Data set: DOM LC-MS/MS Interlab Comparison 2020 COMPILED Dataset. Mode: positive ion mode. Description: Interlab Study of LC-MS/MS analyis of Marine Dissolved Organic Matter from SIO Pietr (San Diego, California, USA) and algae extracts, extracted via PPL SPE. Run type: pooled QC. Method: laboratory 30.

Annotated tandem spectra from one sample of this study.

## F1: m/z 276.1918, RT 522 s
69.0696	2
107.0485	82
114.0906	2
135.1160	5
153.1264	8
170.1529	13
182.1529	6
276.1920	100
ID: Composition C15H27NNaO2+; not identified further. Another ion of the same compound would help confirm this. Confidence 0.94.
Peak formulas, by exact mass: 107.0485 C7H7O+ (C8H20NNaO lost); 135.1160 C10H15+ (C5H12NNaO2 lost); 153.1264 C10H17O+ (C5H10NNaO lost); 170.1529 C10H20NO+ (C5H7NaO lost); 182.1529 C11H20NO+ (C4H7NaO lost); 276.1920 C15H27NNaO2+ (precursor)

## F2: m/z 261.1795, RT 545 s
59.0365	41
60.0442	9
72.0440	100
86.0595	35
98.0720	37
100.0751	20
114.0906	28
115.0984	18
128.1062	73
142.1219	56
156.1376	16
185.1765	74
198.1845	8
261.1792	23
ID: C12H25N2O4+; most likely C12H24N2O4 as [M+H]+. No structure assigned. Confidence 0.90.
Peak formulas, by exact mass: 60.0442 C2H6NO+; 72.0440 C3H6NO+ (C9H19NO3 lost); 86.0595 C4H8NO+ (C8H17NO3 lost); 100.0751 C5H10NO+ (C7H15NO3 lost); 114.0906 C6H12NO+ (C6H13NO3 lost); 128.1062 C7H14NO+ (C5H11NO3 lost); 142.1219 C8H16NO+ (C4H9NO3 lost); 156.1376 C9H18NO+ (C3H7NO3 lost); 261.1792 C12H25N2O4+ (precursor)

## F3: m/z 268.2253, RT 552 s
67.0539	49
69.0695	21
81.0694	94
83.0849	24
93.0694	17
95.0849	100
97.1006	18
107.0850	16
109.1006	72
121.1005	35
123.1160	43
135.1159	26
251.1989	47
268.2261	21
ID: Composition C16H30NO2+; not identified further. Confidence 0.97.
Peak formulas, by exact mass: 67.0539 C5H7+; 69.0695 C5H9+ (C11H21NO2 lost); 81.0694 C6H9+ (C10H21NO2 lost); 83.0849 C6H11+ (C10H19NO2 lost); 93.0694 C7H9+ (C9H21NO2 lost); 95.0849 C7H11+ (C9H19NO2 lost); 97.1006 C7H13+ (C9H17NO2 lost); 107.0850 C8H11+ (C8H19NO2 lost); 109.1006 C8H13+ (C8H17NO2 lost); 121.1005 C9H13+ (C7H17NO2 lost); 123.1160 C9H15+ (C7H15NO2 lost); 135.1159 C10H15+ (C6H15NO2 lost); 251.1989 C16H27O2+ (NH3 lost); 268.2261 C16H30NO2+ (precursor)

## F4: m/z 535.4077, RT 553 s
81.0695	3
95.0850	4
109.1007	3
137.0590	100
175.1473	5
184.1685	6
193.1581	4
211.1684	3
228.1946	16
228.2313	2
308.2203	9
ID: Tentative composition C31H55N2O5+. Confidence 0.79.
Peak formulas, by exact mass: 137.0590 C8H9O2+; 175.1473 C13H19+; 184.1685 C11H22NO+; 193.1581 C13H21O+; 228.1946 C13H26NO2+; 308.2203 C18H30NO3+

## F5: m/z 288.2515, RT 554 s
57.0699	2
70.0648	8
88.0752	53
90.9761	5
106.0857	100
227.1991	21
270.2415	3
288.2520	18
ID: C16H33NO3, seen as [M+H]+. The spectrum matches Lauryl diethanolamide, CCCCCCCCCCCC(=O)N(CCO)CCO (MSI level 2). Chain, branch and double-bond positions are not determined.
Peak formulas, by exact mass: 57.0699 C4H9+; 70.0648 C4H8N+; 88.0752 C4H10NO+; 106.0857 C4H12NO2+ (C12H22O lost); 227.1991 C14H27O2+ (C2H7NO lost); 270.2415 C16H32NO2+ (H2O lost); 288.2520 C16H34NO3+ (precursor)

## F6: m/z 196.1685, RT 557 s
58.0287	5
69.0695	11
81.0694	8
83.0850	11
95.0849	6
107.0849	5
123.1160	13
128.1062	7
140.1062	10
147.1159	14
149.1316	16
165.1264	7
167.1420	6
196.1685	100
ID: Composition C12H22NO+; not identified further. Confidence 0.97.
Peak formulas, by exact mass: 58.0287 C2H4NO+ (C10H18 lost); 69.0695 C5H9+ (C7H13NO lost); 81.0694 C6H9+ (C6H13NO lost); 83.0850 C6H11+ (C6H11NO lost); 95.0849 C7H11+ (C5H11NO lost); 107.0849 C8H11+ (C4H11NO lost); 123.1160 C9H15+ (C3H7NO lost); 128.1062 C7H14NO+ (C5H8 lost); 140.1062 C8H14NO+ (C4H8 lost); 147.1159 C11H15+ (CH7NO lost); 149.1316 C11H17+ (CH5NO lost); 165.1264 C11H17O+ (CH5N lost); 167.1420 C11H19O+ (CH3N lost); 196.1685 C12H22NO+ (precursor)

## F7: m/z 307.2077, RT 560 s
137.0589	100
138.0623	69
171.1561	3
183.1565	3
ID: No annotation.

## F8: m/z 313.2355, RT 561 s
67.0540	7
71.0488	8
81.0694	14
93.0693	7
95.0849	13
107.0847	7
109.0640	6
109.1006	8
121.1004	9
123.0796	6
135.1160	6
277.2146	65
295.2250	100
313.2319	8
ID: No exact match. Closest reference: FA 18:2;O3 ([M+H-H2O]+ 311.2217), shifted by +2.0157 (+H2). 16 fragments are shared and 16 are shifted. Ion formula C18H33O4+. The formula is firmer than the structure.
Peak formulas, by exact mass: 67.0540 C5H7+; 81.0694 C6H9+; 93.0693 C7H9+; 95.0849 C7H11+; 107.0847 C8H11+; 109.0640 C7H9O+; 109.1006 C8H13+; 121.1004 C9H13+ (C9H20O4 lost); 123.0796 C8H11O+ (C10H22O3 lost); 135.1160 C10H15+ (C8H18O4 lost); 277.2146 C18H29O2+ (2 H2O lost); 295.2250 C18H31O3+ (H2O lost); 313.2319 C18H33O4+ (precursor)

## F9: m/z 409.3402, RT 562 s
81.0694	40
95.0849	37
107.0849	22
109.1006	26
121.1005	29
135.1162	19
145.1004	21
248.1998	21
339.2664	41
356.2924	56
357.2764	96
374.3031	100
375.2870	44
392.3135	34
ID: Tentative composition C24H45N2O3+. Confidence 0.81.
Peak formulas, by exact mass: 81.0694 C6H9+; 95.0849 C7H11+; 107.0849 C8H11+; 109.1006 C8H13+; 121.1005 C9H13+; 135.1162 C10H15+; 145.1004 C11H13+; 248.1998 C16H26NO+ (C8H19NO2 lost); 356.2924 C24H38NO+ (2 H2O + NH3 lost); 374.3031 C24H40NO2+ (H2O + NH3 lost); 392.3135 C24H42NO3+ (NH3 lost)

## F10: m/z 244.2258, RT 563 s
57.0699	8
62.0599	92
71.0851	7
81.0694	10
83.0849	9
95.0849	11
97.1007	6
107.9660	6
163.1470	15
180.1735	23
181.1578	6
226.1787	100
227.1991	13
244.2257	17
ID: NAE 12:0, C14H29NO2, [M+H]+; N-acylethanolamine by its class-specific fragments.
Peak formulas, by exact mass: 57.0699 C4H9+ (C10H21NO2 lost); 62.0599 C2H8NO+ (C12H22O lost); 71.0851 C5H11+ (C9H19NO2 lost); 81.0694 C6H9+ (C8H21NO2 lost); 83.0849 C6H11+ (C8H19NO2 lost); 95.0849 C7H11+ (C7H19NO2 lost); 97.1007 C7H13+ (C7H17NO2 lost); 163.1470 C12H19+ (C2H11NO2 lost); 180.1735 C12H22N+ (C2H8O2 lost); 181.1578 C12H21O+ (C2H9NO lost); 227.1991 C14H27O2+ (NH3 lost); 244.2257 C14H30NO2+ (precursor)

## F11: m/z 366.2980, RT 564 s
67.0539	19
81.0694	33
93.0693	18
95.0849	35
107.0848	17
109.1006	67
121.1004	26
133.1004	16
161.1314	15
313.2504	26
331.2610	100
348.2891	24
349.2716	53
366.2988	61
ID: Composition C22H40NO3+; not identified further. Confidence 0.99.
Peak formulas, by exact mass: 67.0539 C5H7+; 81.0694 C6H9+; 93.0693 C7H9+; 95.0849 C7H11+; 107.0848 C8H11+; 109.1006 C8H13+; 121.1004 C9H13+; 133.1004 C10H13+; 161.1314 C12H17+; 313.2504 C22H33O+ (2 H2O + NH3 lost); 331.2610 C22H35O2+ (H2O + NH3 lost); 349.2716 C22H37O3+ (NH3 lost); 366.2988 C22H40NO3+ (precursor)

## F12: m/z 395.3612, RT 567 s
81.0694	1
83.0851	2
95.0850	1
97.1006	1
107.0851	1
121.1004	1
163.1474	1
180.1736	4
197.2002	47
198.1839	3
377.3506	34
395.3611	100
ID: Tentative composition C24H47N2O2+. Confidence 0.78.
Peak formulas, by exact mass: 180.1736 C12H22N+; 197.2002 C12H25N2+ (C12H22O2 lost); 198.1839 C12H24NO+ (C12H23NO lost); 377.3506 C24H45N2O+ (H2O lost); 395.3611 C24H47N2O2+ (precursor)

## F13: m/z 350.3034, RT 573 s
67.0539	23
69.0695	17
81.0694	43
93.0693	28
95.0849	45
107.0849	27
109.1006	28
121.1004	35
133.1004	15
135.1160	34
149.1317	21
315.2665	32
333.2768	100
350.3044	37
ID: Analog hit: FA 16:1 | [M+H-H2O]+ | delta +113.0841 | +C6H11NO. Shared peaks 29, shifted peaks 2. That gives C22H40NO2+. The formula is firmer than the structure.
Peak formulas, by exact mass: 67.0539 C5H7+; 69.0695 C5H9+; 81.0694 C6H9+; 93.0693 C7H9+; 95.0849 C7H11+; 107.0849 C8H11+; 109.1006 C8H13+; 121.1004 C9H13+; 133.1004 C10H13+; 135.1160 C10H15+; 149.1317 C11H17+; 350.3044 C22H40NO2+ (precursor)

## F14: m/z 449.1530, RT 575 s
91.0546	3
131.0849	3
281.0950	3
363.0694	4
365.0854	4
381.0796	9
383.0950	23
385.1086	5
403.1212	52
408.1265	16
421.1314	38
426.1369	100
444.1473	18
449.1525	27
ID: No confident match or formula.

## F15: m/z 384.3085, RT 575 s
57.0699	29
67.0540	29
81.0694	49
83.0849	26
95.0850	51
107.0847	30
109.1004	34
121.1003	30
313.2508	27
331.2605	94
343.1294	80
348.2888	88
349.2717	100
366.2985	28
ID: Composition C22H42NO4+; not identified further. Confidence 1.00.
Peak formulas, by exact mass: 57.0699 C4H9+; 67.0540 C5H7+; 81.0694 C6H9+; 83.0849 C6H11+; 95.0850 C7H11+; 107.0847 C8H11+; 109.1004 C8H13+; 121.1003 C9H13+; 313.2508 C22H33O+ (H9NO3 lost); 331.2605 C22H35O2+ (2 H2O + NH3 lost); 349.2717 C22H37O3+ (H2O + NH3 lost); 366.2985 C22H40NO3+ (H2O lost)

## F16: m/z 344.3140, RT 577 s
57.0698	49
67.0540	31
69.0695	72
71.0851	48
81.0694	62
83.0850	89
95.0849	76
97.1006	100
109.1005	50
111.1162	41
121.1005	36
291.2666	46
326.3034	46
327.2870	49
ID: Composition C20H42NO3+; not identified further. Confidence 1.00.
Peak formulas, by exact mass: 57.0698 C4H9+; 67.0540 C5H7+; 69.0695 C5H9+; 71.0851 C5H11+; 81.0694 C6H9+; 83.0850 C6H11+; 95.0849 C7H11+; 97.1006 C7H13+; 109.1005 C8H13+; 111.1162 C8H15+; 121.1005 C9H13+; 291.2666 C20H35O+ (2 H2O + NH3 lost); 326.3034 C20H40NO2+ (H2O lost); 327.2870 C20H39O3+ (NH3 lost)

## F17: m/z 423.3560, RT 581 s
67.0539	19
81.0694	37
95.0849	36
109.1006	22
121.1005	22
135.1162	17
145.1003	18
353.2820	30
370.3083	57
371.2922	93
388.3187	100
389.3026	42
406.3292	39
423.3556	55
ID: Formula only (level 4): C25H46N2O3, [M+H]+.
Peak formulas, by exact mass: 67.0539 C5H7+; 81.0694 C6H9+; 95.0849 C7H11+; 109.1006 C8H13+; 121.1005 C9H13+; 135.1162 C10H15+; 145.1003 C11H13+; 370.3083 C25H40NO+ (2 H2O + NH3 lost); 388.3187 C25H42NO2+ (H2O + NH3 lost); 406.3292 C25H44NO3+ (NH3 lost); 423.3556 C25H47N2O3+ (precursor)

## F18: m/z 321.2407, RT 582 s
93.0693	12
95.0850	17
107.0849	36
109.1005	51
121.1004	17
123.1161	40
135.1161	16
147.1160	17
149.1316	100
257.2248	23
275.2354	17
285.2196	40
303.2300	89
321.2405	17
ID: Composition C20H33O3+; not identified further. Confidence 1.00.
Peak formulas, by exact mass: 93.0693 C7H9+; 95.0850 C7H11+; 107.0849 C8H11+; 109.1005 C8H13+; 121.1004 C9H13+; 123.1161 C9H15+ (C11H18O3 lost); 135.1161 C10H15+ (C10H18O3 lost); 147.1160 C11H15+ (C9H18O3 lost); 149.1316 C11H17+ (C9H16O3 lost); 257.2248 C19H29+ (CH2O2 + H2O lost); 275.2354 C19H31O+ (CH2O2 lost); 285.2196 C20H29O+ (2 H2O lost); 303.2300 C20H31O2+ (H2O lost); 321.2405 C20H33O3+ (precursor)

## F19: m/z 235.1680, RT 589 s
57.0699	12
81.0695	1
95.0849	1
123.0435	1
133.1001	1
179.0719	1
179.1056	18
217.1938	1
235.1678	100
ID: Composition C15H23O2+; not identified further. Confidence 1.00.
Peak formulas, by exact mass: 57.0699 C4H9+ (C11H14O2 lost); 123.0435 C7H7O2+ (C8H16 lost); 179.1056 C11H15O2+ (C4H8 lost); 235.1678 C15H23O2+ (precursor)

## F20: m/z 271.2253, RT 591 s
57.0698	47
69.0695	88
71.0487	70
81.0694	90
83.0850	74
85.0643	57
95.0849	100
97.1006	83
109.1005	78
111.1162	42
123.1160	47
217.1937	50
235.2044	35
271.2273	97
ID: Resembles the [M+H]+ spectrum of FA 18:2;O (m/z 297.2424); the precursor differs by -C2H2. (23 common, 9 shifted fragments) Likely C16H30O3, observed as [M+H]+. Suggests C2H2 fewer. The link is tentative.
Peak formulas, by exact mass: 57.0698 C4H9+; 69.0695 C5H9+; 71.0487 C4H7O+; 81.0694 C6H9+ (C10H22O3 lost); 83.0850 C6H11+ (C10H20O3 lost); 85.0643 C5H9O+ (C11H22O2 lost); 95.0849 C7H11+ (C9H20O3 lost); 97.1006 C7H13+ (C9H18O3 lost); 109.1005 C8H13+ (C8H18O3 lost); 111.1162 C8H15+ (C8H16O3 lost); 123.1160 C9H15+ (C7H16O3 lost); 217.1937 C16H25+ (3 H2O lost); 235.2044 C16H27O+ (2 H2O lost); 271.2273 C16H31O3+ (precursor)
